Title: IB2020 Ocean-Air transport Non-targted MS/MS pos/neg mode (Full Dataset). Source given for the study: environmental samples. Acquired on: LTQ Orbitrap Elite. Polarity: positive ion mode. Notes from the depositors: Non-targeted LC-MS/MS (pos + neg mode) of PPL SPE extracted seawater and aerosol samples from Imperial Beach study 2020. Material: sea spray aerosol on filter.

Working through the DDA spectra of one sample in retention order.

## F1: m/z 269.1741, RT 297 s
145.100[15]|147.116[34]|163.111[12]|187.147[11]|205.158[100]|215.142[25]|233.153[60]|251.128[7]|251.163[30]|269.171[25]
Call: Ion C15H25O4+, likely [M+H]+ of C15H24O4; structure open.
Fragment ions: 145.100: C11H13+ (C4H12O4 lost); 147.116: C11H15+ (C4H10O4 lost); 163.111: C11H15O+ (C4H10O3 lost); 187.147: C14H19+ (CH6O4 lost); 205.158: C14H21O+ (CH2O2 + H2O lost); 215.142: C15H19O+ (3 H2O lost); 233.153: C15H21O2+ (2 H2O lost); 251.163: C15H23O3+ (H2O lost); 269.171: C15H25O4+ precursor

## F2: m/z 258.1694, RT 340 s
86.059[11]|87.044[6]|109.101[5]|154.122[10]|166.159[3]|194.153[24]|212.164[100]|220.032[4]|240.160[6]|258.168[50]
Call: Composition C13H24NO4+; not identified further. Class: Carboxylic acids and derivatives.
Fragment ions: 86.059: C4H8NO+ (C9H16O3 lost); 87.044: C4H7O2+ (C9H17NO2 lost); 109.101: C8H13+ (C5H11NO4 lost); 154.122: C9H16NO+ (C4H8O3 lost); 194.153: C12H20NO+ (CH2O2 + H2O lost); 212.164: C12H22NO2+ (CH2O2 lost); 258.168: C13H24NO4+ precursor

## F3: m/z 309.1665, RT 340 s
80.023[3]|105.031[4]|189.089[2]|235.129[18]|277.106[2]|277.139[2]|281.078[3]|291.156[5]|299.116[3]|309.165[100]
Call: Composition C15H26NaO5+; not identified further. Possibly formed in the source.
Fragment ions: 105.031: C5H6NaO+; 189.089: C10H14NaO2+ (C5H12O3 lost); 235.129: C12H20NaO3+ (C3H6O2 lost); 277.139: C14H22NaO4+ (CH4O lost); 291.156: C15H24NaO4+ (H2O lost); 309.165: C15H26NaO5+ precursor

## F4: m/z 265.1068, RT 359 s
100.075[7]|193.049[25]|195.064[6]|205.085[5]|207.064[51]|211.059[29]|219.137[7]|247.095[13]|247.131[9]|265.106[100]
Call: Composition C14H17O5+; not identified further.
Fragment ions: 193.049: C10H9O4+ (C4H8O lost); 195.064: C10H11O4+ (C4H6O lost); 205.085: C12H13O3+ (C2H4O2 lost); 207.064: C11H11O4+ (C3H6O lost); 211.059: C10H11O5+ (C4H6 lost); 247.095: C14H15O4+ (H2O lost); 265.106: C14H17O5+ precursor

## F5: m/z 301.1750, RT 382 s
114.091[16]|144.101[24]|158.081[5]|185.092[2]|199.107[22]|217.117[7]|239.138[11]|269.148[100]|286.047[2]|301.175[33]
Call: Composition C14H25N2O5+; not identified further.
Fragment ions: 114.091: C6H12NO+ (C8H13NO4 lost); 144.101: C7H14NO2+ (C7H11NO3 lost); 158.081: C7H12NO3+ (C7H13NO2 lost); 199.107: C9H15N2O3+ (C5H10O2 lost); 217.117: C9H17N2O4+ (C5H8O lost); 239.138: C12H19N2O3+ (C2H6O2 lost); 269.148: C13H21N2O4+ (CH4O lost); 301.175: C14H25N2O5+ precursor

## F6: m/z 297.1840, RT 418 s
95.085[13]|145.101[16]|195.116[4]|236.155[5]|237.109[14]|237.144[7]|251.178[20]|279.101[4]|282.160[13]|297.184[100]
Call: Composition C20H25O2+; not identified further.
Fragment ions: 95.085: C7H11+; 145.101: C11H13+ (C9H12O2 lost); 195.116: C15H15+ (C5H10O2 lost); 236.155: C18H20+•; 251.178: C19H23+ (CH2O2 lost); 282.160: C19H22O2+•; 297.184: C20H25O2+ precursor

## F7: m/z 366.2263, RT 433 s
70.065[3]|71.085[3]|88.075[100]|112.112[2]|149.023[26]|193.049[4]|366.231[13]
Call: Composition C20H32NO5+; not identified further. Class: Benzene and substituted derivatives.
Fragment ions: 88.075: C4H10NO+; 149.023: C8H5O3+

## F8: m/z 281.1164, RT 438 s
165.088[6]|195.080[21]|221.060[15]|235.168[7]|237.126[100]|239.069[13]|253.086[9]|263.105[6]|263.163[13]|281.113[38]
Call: Composition C18H17O3+; not identified further.
Fragment ions: 195.080: C14H11O+ (C4H6O2 lost); 237.126: C17H17O+ (CO2 lost); 239.069: C15H11O3+ (C3H6 lost); 253.086: C16H13O3+ (C2H4 lost); 263.105: C18H15O2+ (H2O lost); 281.113: C18H17O3+ precursor

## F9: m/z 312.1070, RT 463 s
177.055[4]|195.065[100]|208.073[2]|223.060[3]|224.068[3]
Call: Composition C14H18NO7+; not identified further.
Fragment ions: 195.065: C10H11O4+ (C4H7NO3 lost)

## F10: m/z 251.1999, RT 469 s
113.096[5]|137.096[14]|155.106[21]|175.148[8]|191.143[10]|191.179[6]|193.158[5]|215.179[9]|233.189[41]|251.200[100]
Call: Ion C16H27O2+, likely [M+H]+ of C16H26O2; structure open.
Fragment ions: 113.096: C7H13O+ (C9H14O lost); 137.096: C9H13O+ (C7H14O lost); 155.106: C9H15O2+ (C7H12 lost); 175.148: C13H19+ (C3H8O2 lost); 191.143: C13H19O+ (C3H8O lost); 191.179: C14H23+ (C2H4O2 lost); 193.158: C13H21O+ (C3H6O lost); 215.179: C16H23+ (2 H2O lost); 233.189: C16H25O+ (H2O lost); 251.200: C16H27O2+ precursor

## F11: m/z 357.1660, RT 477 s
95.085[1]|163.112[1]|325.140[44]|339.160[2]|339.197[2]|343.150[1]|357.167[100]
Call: Ion C19H26NaO5+, likely [M+Na]+ of C19H26O5; structure open.
Fragment ions: 325.140: C18H22NaO4+ (CH4O lost); 357.167: C19H26NaO5+ precursor

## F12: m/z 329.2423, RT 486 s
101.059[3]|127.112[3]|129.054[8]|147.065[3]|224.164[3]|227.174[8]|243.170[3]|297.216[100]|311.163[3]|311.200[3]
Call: Composition C17H33N2O4+; not identified further.
Fragment ions: 129.054: C6H9O3+; 227.174: C12H23N2O2+ (C5H10O2 lost); 297.216: C16H29N2O3+ (CH4O lost)

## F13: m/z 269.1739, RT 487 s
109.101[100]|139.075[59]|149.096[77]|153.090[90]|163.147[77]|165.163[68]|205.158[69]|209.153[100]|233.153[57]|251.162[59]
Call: Composition C15H25O4+; not identified further.
Fragment ions: 109.101: C8H13+ (C7H12O4 lost); 139.075: C8H11O2+ (C7H14O2 lost); 149.096: C10H13O+ (C5H12O3 lost); 153.090: C9H13O2+ (C6H12O2 lost); 163.147: C12H19+ (C3H6O4 lost); 165.163: C12H21+ (C3H4O4 lost); 205.158: C14H21O+ (CH2O2 + H2O lost); 209.153: C13H21O2+ (C2H4O2 lost); 233.153: C15H21O2+ (2 H2O lost); 251.162: C15H23O3+ (H2O lost)

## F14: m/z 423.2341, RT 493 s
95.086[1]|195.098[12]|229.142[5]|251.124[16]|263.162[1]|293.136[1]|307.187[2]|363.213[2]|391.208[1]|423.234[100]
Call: Ion C21H36NaO7+, likely [M+Na]+ of C21H36O7; structure open.
Fragment ions: 95.086: C7H11+; 195.098: C9H16NaO3+; 229.142: C12H21O4+ (C9H15NaO3 lost); 251.124: C12H20NaO4+ (C9H16O3 lost); 307.187: C16H28NaO4+ (C5H8O3 lost); 363.213: C19H32NaO5+ (C2H4O2 lost); 391.208: C20H32NaO6+ (CH4O lost); 423.234: C21H36NaO7+ precursor

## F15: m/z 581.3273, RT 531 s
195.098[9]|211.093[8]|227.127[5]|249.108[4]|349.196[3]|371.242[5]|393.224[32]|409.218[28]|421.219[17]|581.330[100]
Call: Ion C29H50NaO10+, likely [M+Na]+ of C29H50O10; structure open.
Fragment ions: 195.098: C9H16NaO3+; 211.093: C9H16NaO4+; 227.127: C12H19O4+; 249.108: C12H18NaO4+; 349.196: C18H30NaO5+; 371.242: C20H35O6+; 393.224: C20H34NaO6+ (C9H16O4 lost); 409.218: C20H34NaO7+ (C9H16O3 lost); 421.219: C21H34NaO7+ (C8H16O3 lost); 581.330: C29H50NaO10+ precursor

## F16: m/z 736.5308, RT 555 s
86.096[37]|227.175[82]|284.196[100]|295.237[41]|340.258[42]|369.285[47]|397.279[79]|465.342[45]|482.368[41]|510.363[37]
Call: Ion C38H70N7O7+, likely [M+H]+ of C38H69N7O7; structure open. Class: Carboxylic acids and derivatives.
Fragment ions: 86.096: C5H12N+; 227.175: C12H23N2O2+; 284.196: C14H26N3O3+; 295.237: C17H31N2O2+; 340.258: C18H34N3O3+; 369.285: C19H37N4O3+; 397.279: C20H37N4O4+; 465.342: C25H45N4O4+; 482.368: C25H48N5O4+; 510.363: C26H48N5O5+

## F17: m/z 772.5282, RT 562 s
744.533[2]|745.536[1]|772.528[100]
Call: Ion C39H71N7NaO7+, likely [M+Na]+ of C39H71N7O7; structure open. Class: Carboxylic acids and derivatives. This ion alone may not settle the call.
Fragment ions: 744.533: C38H71N7NaO6+ (CO lost); 772.528: C39H71N7NaO7+ precursor

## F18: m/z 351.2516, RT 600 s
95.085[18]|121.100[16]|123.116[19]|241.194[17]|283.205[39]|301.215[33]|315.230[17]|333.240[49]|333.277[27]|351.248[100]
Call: No confident match or formula.

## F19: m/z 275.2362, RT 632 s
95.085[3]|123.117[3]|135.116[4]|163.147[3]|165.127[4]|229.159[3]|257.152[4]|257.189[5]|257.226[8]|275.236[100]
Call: Composition C19H31O+; not identified further.
Structure candidates, most likely first: 0.08 C=C1CCCC2(C)C1CCC1C3OCCC3(C)CCC12 as [M+H]+; 0.06 CC12CCCC1C1CCC3CC(=O)CCC3(C)C1CC2 as [M+H]+; 0.05 Androstane-3,17-diol, CC12CCC3C(CCC4CC(O)CCC43C)C1CCC2O as [M+H-H2O]+; 0.04 (5alpha)-androstan-17-one, CC12CCC3C(CCC4CCCCC43C)C1CCC2=O as [M+H]+; 0.04 C=C1CC2C3CCC4CC(O)CCC4C3CCC2(C)C1 as [M+H]+; 0.73 not listed
Fragment ions: 95.085: C7H11+ (C12H20O lost); 123.117: C9H15+ (C10H16O lost); 135.116: C10H15+ (C9H16O lost); 163.147: C12H19+ (C7H12O lost); 165.127: C11H17O+ (C8H14 lost); 257.226: C19H29+ (H2O lost); 275.236: C19H31O+ precursor

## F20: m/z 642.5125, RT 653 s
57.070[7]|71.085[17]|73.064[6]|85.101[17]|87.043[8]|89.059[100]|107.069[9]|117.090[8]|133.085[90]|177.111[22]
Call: Composition C33H72NO10+; not identified further. Class: Organooxygen compounds.
Fragment ions: 57.070: C4H9+; 71.085: C5H11+; 73.064: C4H9O+; 85.101: C6H13+; 87.043: C4H7O2+; 89.059: C4H9O2+; 107.069: C4H11O3+; 117.090: C6H13O2+; 133.085: C6H13O3+; 177.111: C8H17O4+
